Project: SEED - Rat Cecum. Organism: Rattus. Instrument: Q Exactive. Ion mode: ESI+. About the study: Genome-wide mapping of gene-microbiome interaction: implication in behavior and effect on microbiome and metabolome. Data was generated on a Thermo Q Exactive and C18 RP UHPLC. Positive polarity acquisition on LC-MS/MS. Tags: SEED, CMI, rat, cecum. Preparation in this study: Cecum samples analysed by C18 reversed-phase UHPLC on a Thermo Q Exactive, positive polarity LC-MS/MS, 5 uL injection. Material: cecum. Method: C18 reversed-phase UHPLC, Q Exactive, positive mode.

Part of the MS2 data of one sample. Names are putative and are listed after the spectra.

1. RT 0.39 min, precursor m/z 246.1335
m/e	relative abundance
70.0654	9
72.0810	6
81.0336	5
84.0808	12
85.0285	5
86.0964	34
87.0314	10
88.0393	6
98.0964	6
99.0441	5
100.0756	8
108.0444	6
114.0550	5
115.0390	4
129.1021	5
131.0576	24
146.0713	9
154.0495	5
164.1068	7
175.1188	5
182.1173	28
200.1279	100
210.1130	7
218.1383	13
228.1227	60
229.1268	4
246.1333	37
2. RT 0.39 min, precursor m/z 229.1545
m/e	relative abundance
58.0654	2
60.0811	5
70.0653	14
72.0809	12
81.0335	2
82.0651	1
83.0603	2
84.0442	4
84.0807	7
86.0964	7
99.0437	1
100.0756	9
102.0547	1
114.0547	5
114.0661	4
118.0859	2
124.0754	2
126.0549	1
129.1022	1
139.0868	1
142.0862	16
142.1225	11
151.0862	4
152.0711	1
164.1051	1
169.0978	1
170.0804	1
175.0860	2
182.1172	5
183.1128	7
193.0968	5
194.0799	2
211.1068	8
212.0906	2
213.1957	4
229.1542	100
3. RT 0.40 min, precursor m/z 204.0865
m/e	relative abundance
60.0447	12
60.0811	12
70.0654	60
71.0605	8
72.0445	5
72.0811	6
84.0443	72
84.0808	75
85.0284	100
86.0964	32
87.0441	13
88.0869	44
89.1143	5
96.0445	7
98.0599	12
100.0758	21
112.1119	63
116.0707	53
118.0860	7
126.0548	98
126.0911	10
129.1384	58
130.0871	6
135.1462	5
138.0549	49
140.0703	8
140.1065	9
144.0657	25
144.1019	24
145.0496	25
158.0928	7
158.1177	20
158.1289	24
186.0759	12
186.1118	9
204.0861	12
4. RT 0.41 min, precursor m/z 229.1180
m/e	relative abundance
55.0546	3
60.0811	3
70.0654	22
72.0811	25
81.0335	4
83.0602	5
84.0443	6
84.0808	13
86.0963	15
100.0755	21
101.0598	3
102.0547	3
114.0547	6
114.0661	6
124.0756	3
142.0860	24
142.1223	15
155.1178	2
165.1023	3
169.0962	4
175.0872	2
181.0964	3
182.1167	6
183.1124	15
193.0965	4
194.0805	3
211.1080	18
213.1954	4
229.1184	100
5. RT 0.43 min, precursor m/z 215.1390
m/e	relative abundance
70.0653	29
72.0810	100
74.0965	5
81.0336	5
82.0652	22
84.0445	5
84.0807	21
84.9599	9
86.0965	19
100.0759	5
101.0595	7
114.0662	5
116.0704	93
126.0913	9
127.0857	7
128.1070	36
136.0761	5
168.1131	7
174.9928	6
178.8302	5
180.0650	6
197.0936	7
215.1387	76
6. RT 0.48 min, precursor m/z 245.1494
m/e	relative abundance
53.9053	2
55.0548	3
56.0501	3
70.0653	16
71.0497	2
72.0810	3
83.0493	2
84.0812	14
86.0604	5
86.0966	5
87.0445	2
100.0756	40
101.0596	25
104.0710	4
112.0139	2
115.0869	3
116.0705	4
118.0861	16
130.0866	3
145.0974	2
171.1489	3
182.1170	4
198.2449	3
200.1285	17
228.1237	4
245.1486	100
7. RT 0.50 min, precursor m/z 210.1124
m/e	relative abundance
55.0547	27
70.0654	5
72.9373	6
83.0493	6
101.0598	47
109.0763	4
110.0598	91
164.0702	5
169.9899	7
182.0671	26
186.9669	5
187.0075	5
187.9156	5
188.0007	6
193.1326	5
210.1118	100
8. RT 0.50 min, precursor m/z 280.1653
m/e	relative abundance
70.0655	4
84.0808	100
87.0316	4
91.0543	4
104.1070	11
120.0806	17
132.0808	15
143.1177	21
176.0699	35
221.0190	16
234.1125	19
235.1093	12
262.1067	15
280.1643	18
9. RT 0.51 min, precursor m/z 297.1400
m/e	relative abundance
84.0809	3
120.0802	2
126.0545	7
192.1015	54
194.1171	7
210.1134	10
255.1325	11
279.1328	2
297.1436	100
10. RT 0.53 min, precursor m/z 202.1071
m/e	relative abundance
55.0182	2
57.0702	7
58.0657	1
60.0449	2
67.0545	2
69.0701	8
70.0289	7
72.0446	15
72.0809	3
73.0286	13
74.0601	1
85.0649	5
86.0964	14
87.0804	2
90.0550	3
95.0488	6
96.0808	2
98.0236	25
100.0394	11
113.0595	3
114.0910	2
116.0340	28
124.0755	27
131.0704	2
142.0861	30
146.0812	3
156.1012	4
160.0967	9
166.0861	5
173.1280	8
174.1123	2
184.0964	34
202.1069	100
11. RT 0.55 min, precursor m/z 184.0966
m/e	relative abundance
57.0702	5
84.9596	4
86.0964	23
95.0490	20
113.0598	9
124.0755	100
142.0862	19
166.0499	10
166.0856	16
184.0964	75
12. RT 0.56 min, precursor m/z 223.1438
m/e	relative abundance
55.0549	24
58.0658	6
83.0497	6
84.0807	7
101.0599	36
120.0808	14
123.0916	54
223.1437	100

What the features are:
1 (246.1335): Ion formula C11H20NO5+; adduct and structure open. Class: Carboxylic acids and derivatives. (p = 1.00).
Peak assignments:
- 70.0654: C4H8N+
- 72.0810: C4H10N+
- 81.0336: C5H5O+
- 84.0808: C5H10N+
- 85.0285: C4H5O2+
- 86.0964: C5H12N+
- 88.0393: C3H6NO2+
- 98.0964: C6H12N+
- 99.0441: C5H7O2+
- 100.0756: C5H10NO+
- 108.0444: C6H6NO+
- 114.0550: C5H8NO2+
- 115.0390: C5H7O3+
- 164.1068: C10H14NO+
- 182.1173: C10H16NO2+
- 200.1279: C10H18NO3+
- 210.1130: C11H16NO3+
- 218.1383: C10H20NO4+
- 228.1227: C11H18NO4+
- 246.1333: precursor
2 (229.1545): Ion formula C11H21N2O3+; adduct and structure open. Class: Carboxylic acids and derivatives.
Peak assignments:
- 58.0654: C3H8N+
- 60.0811: C3H10N+
- 70.0653: C4H8N+
- 72.0809: C4H10N+
- 81.0335: C5H5O+
- 82.0651: C5H8N+
- 83.0603: C4H7N2+
- 84.0442: C4H6NO+
- 84.0807: C5H10N+
- 86.0964: C5H12N+
- 99.0437: C5H7O2+
- 100.0756: C5H10NO+
- 102.0547: C4H8NO2+
- 114.0547: C5H8NO2+
- 118.0859: C5H12NO2+
- 124.0754: C7H10NO+
- 126.0549: C6H8NO2+
- 129.1022: C6H13N2O+
- 139.0868: C7H11N2O+
- 142.0862: C7H12NO2+
- 142.1225: C8H16NO+
- 151.0862: C8H11N2O+
- 152.0711: C8H10NO2+
- 169.0978: C8H13N2O2+
- 170.0804: C8H12NO3+
- 182.1172: C10H16NO2+
- 183.1128: C9H15N2O2+
- 229.1542: precursor
3 (204.0865): Ion formula C8H14NO5+; adduct and structure open. (p = 0.99).
Peak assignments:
- 60.0447: C2H6NO+
- 60.0811: C3H10N+
- 70.0654: C4H8N+
- 72.0445: C3H6NO+
- 72.0811: C4H10N+
- 84.0443: C4H6NO+
- 84.0808: C5H10N+
- 85.0284: C4H5O2+
- 86.0964: C5H12N+
- 87.0441: C4H7O2+
- 96.0445: C5H6NO+
- 98.0599: C5H8NO+
- 100.0758: C5H10NO+
- 116.0707: C5H10NO2+
- 118.0860: C5H12NO2+
- 126.0548: C6H8NO2+
- 126.0911: C7H12NO+
- 130.0871: C6H12NO2+
- 138.0549: C7H8NO2+
- 140.0703: C7H10NO2+
- 144.0657: C6H10NO3+
- 145.0496: C6H9O4+
- 186.0759: C8H12NO4+
- 204.0861: precursor
4 (229.1180): Ion formula C10H17N2O4+; adduct and structure open.
Peak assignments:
- 55.0546: C4H7+
- 60.0811: C3H10N+
- 70.0654: C4H8N+
- 72.0811: C4H10N+
- 81.0335: C5H5O+
- 83.0602: C4H7N2+
- 84.0443: C4H6NO+
- 84.0808: C5H10N+
- 86.0963: C5H12N+
- 100.0755: C5H10NO+
- 101.0598: C5H9O2+
- 102.0547: C4H8NO2+
- 114.0547: C5H8NO2+
- 124.0756: C7H10NO+
- 142.0860: C7H12NO2+
- 142.1223: C8H16NO+
- 155.1178: C8H15N2O+
- 165.1023: C9H13N2O+
- 169.0962: C8H13N2O2+
- 175.0872: C10H11N2O+
- 181.0964: C9H13N2O2+
- 183.1124: C9H15N2O2+
- 193.0965: C10H13N2O2+
- 194.0805: C10H12NO3+
- 211.1080: C10H15N2O3+
- 229.1184: precursor
5 (215.1390): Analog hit: H-thr-pro-oh | CC(O)C(N)C(=O)N1CCCC1C(=O)O | [M+H]+ | delta -1.9793 | +CH2 -O. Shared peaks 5, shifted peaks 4. That gives C10H18N2O3 ([M+H]+). Treat the relationship as a lead only.
Peak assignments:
- 70.0653: C4H8N+
- 72.0810: C4H10N+
- 82.0652: C5H8N+
- 84.0445: C4H6NO+
- 84.0807: C5H10N+
- 86.0965: C5H12N+
- 100.0759: C5H10NO+
- 116.0704: C5H10NO2+
- 126.0913: C7H12NO+
- 127.0857: C6H11N2O+
- 128.1070: C7H14NO+
- 215.1387: precursor
6 (245.1494): Ion formula C11H21N2O4+; adduct and structure open. Class: Carboxylic acids and derivatives. (p = 1.00).
Peak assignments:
- 55.0548: C4H7+
- 56.0501: C3H6N+
- 70.0653: C4H8N+
- 71.0497: C4H7O+
- 72.0810: C4H10N+
- 83.0493: C5H7O+
- 84.0812: C5H10N+
- 86.0604: C4H8NO+
- 86.0966: C5H12N+
- 87.0445: C4H7O2+
- 100.0756: C5H10NO+
- 101.0596: C5H9O2+
- 104.0710: C4H10NO2+
- 115.0869: C5H11N2O+
- 116.0705: C5H10NO2+
- 118.0861: C5H12NO2+
- 130.0866: C6H12NO2+
- 145.0974: C6H13N2O2+
- 171.1489: C9H19N2O+
- 182.1170: C10H16NO2+
- 200.1285: C10H18NO3+
- 228.1237: C11H18NO4+
- 245.1486: precursor
7 (210.1124): Ion formula C11H16NO3+; adduct and structure open.
Peak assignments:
- 55.0547: C4H7+
- 70.0654: C4H8N+
- 83.0493: C5H7O+
- 101.0598: C5H9O2+
- 110.0598: C6H8NO+
- 164.0702: C9H10NO2+
- 210.1118: precursor
Ranked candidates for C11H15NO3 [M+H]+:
- 5-(4-methyl-2-oxo-1-pyridinyl)pentanoic acid, Cc1ccn(CCCCC(=O)O)c(=O)c1 (0.06)
- 5-(3-methyl-2-oxo-1-pyridinyl)pentanoic acid, Cc1cccn(CCCCC(=O)O)c1=O (0.04)
- not listed (0.90)
8 (280.1653): Ion formula C14H22N3O3+; adduct and structure open.
Peak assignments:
- 70.0655: C4H8N+
- 84.0808: C5H10N+
- 91.0543: C7H7+
- 104.1070: C5H14NO+
- 120.0806: C8H10N+
- 132.0808: C9H10N+
- 143.1177: C7H15N2O+
- 176.0699: C10H10NO2+
- 234.1125: C13H16NO3+
- 280.1643: precursor
9 (297.1400): No annotation.
10 (202.1071): Ion formula C9H16NO4+; adduct and structure open. Class: Organooxygen compounds.
Peak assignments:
- 55.0182: C3H3O+
- 57.0702: C4H9+
- 58.0657: C3H8N+
- 60.0449: C2H6NO+
- 67.0545: C5H7+
- 69.0701: C5H9+
- 70.0289: C3H4NO+
- 72.0446: C3H6NO+
- 72.0809: C4H10N+
- 73.0286: C3H5O2+
- 74.0601: C3H8NO+
- 85.0649: C5H9O+
- 86.0964: C5H12N+
- 87.0804: C5H11O+
- 90.0550: C3H8NO2+
- 95.0488: C6H7O+
- 96.0808: C6H10N+
- 98.0236: C4H4NO2+
- 100.0394: C4H6NO2+
- 113.0595: C6H9O2+
- 114.0910: C6H12NO+
- 116.0340: C4H6NO3+
- 124.0755: C7H10NO+
- 131.0704: C6H11O3+
- 142.0861: C7H12NO2+
- 146.0812: C6H12NO3+
- 156.1012: C8H14NO2+
- 160.0967: C7H14NO3+
- 166.0861: C9H12NO2+
- 174.1123: C8H16NO3+
- 184.0964: C9H14NO3+
- 202.1069: precursor
11 (184.0966): Ion formula C9H14NO3+; adduct and structure open.
Peak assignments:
- 57.0702: C4H9+
- 86.0964: C5H12N+
- 95.0490: C6H7O+
- 113.0598: C6H9O2+
- 124.0755: C7H10NO+
- 142.0862: C7H12NO2+
- 166.0856: C9H12NO2+
- 184.0964: precursor
12 (223.1438): Tentative composition C12H19N2O2+.
Peak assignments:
- 55.0549: C4H7+
- 58.0658: C3H8N+
- 83.0497: C5H7O+
- 84.0807: C5H10N+
- 101.0599: C5H9O2+
- 120.0808: C8H10N+
- 123.0916: C7H11N2+
- 223.1437: precursor
